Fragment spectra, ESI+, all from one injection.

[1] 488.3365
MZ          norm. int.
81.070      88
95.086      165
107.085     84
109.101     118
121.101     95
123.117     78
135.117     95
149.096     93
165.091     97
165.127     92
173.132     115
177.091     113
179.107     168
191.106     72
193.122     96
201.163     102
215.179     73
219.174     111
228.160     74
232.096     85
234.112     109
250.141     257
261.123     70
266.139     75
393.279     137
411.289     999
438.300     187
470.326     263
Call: Ion formula C29H46NO5+; adduct and structure open. Observed at 6.8 min.
Fragment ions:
81.070: C6H9+
95.086: C7H11+
107.085: C8H11+
109.101: C8H13+
149.096: C10H13O+
165.091: C10H13O2+
165.127: C11H17O+
173.132: C13H17+
177.091: C11H13O2+
179.107: C11H15O2+
191.106: C12H15O2+
193.122: C12H17O2+
201.163: C15H21+
215.179: C16H23+
219.174: C15H23O+
228.160: C12H22NO3+
232.096: C13H14NO3+
234.112: C13H16NO3+
266.139: C14H20NO4+
393.279: C27H37O2+ (C2H9NO3 lost)
411.289: C27H39O3+ (C2H7NO2 lost)
438.300: C28H40NO3+ (CH6O2 lost)
470.326: C29H44NO4+ (H2O lost)

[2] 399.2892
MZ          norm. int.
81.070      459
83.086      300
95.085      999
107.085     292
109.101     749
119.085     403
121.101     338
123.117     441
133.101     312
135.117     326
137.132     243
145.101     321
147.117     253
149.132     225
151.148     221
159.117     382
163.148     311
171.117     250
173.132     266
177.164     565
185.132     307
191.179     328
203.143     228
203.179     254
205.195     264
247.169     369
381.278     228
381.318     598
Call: Ion formula C26H39O3+; adduct and structure open. Observed at 6.8 min.
Fragment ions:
81.070: C6H9+
83.086: C6H11+
95.085: C7H11+
107.085: C8H11+
109.101: C8H13+
119.085: C9H11+
137.132: C10H17+
145.101: C11H13+
147.117: C11H15+
149.132: C11H17+
151.148: C11H19+
159.117: C12H15+
163.148: C12H19+
171.117: C13H15+
173.132: C13H17+
177.164: C13H21+
185.132: C14H17+
191.179: C14H23+
203.143: C14H19O+
203.179: C15H23+
205.195: C15H25+
247.169: C16H23O2+
381.278: C26H37O2+ (H2O lost)

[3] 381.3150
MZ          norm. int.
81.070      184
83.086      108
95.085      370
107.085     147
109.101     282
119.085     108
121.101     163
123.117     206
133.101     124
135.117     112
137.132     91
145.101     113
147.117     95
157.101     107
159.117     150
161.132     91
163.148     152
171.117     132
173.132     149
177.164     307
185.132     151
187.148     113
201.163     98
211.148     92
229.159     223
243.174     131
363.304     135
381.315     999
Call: Ion formula C27H41O+; adduct and structure open. Observed at 6.8 min.
Fragment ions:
81.070: C6H9+
83.086: C6H11+
95.085: C7H11+
107.085: C8H11+
109.101: C8H13+
119.085: C9H11+
137.132: C10H17+
145.101: C11H13+
147.117: C11H15+
157.101: C12H13+
159.117: C12H15+
161.132: C12H17+
163.148: C12H19+
171.117: C13H15+
173.132: C13H17+
177.164: C13H21+
185.132: C14H17+
187.148: C14H19+
201.163: C15H21+
211.148: C16H19+
229.159: C16H21O+
243.174: C17H23O+
363.304: C27H39+ (H2O lost)
381.315: C27H41O+ (precursor)

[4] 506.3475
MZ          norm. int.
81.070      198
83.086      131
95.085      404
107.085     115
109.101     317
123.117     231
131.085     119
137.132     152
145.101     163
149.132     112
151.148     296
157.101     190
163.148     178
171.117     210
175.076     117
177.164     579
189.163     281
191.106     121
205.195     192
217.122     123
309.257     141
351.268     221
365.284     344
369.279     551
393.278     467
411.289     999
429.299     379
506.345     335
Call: Ion formula C29H48NO6+; adduct and structure open. Observed at 6.8 min.
Fragment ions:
81.070: C6H9+
83.086: C6H11+
95.085: C7H11+
107.085: C8H11+
109.101: C8H13+
131.085: C10H11+
137.132: C10H17+
145.101: C11H13+
149.132: C11H17+
151.148: C11H19+
157.101: C12H13+
163.148: C12H19+
171.117: C13H15+
175.076: C11H11O2+
177.164: C13H21+
189.163: C14H21+
191.106: C12H15O2+
205.195: C15H25+
217.122: C14H17O2+
309.257: C23H33+
365.284: C26H37O+
369.279: C25H37O2+
393.278: C27H37O2+
411.289: C27H39O3+ (C2H9NO3 lost)
429.299: C27H41O4+ (C2H7NO2 lost)
506.345: C29H48NO6+ (precursor)

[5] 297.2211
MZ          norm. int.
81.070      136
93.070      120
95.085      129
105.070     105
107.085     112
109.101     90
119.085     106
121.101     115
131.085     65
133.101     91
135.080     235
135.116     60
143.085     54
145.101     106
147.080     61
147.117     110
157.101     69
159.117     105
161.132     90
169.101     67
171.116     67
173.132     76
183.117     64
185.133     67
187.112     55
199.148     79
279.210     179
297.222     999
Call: Ion formula C21H29O+; adduct and structure open. Observed at 6.8 min.
Fragment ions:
81.070: C6H9+
93.070: C7H9+
95.085: C7H11+
105.070: C8H9+
107.085: C8H11+
109.101: C8H13+
119.085: C9H11+
131.085: C10H11+
135.080: C9H11O+
143.085: C11H11+
145.101: C11H13+
147.080: C10H11O+
147.117: C11H15+
157.101: C12H13+
159.117: C12H15+
161.132: C12H17+
169.101: C13H13+
171.116: C13H15+
173.132: C13H17+
183.117: C14H15+
185.133: C14H17+
187.112: C13H15O+
199.148: C15H19+ (C6H10O lost)
279.210: C21H27+ (H2O lost)
297.222: C21H29O+ (precursor)

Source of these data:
Source given for the study: environmental samples
MS platform: Q Exactive
Study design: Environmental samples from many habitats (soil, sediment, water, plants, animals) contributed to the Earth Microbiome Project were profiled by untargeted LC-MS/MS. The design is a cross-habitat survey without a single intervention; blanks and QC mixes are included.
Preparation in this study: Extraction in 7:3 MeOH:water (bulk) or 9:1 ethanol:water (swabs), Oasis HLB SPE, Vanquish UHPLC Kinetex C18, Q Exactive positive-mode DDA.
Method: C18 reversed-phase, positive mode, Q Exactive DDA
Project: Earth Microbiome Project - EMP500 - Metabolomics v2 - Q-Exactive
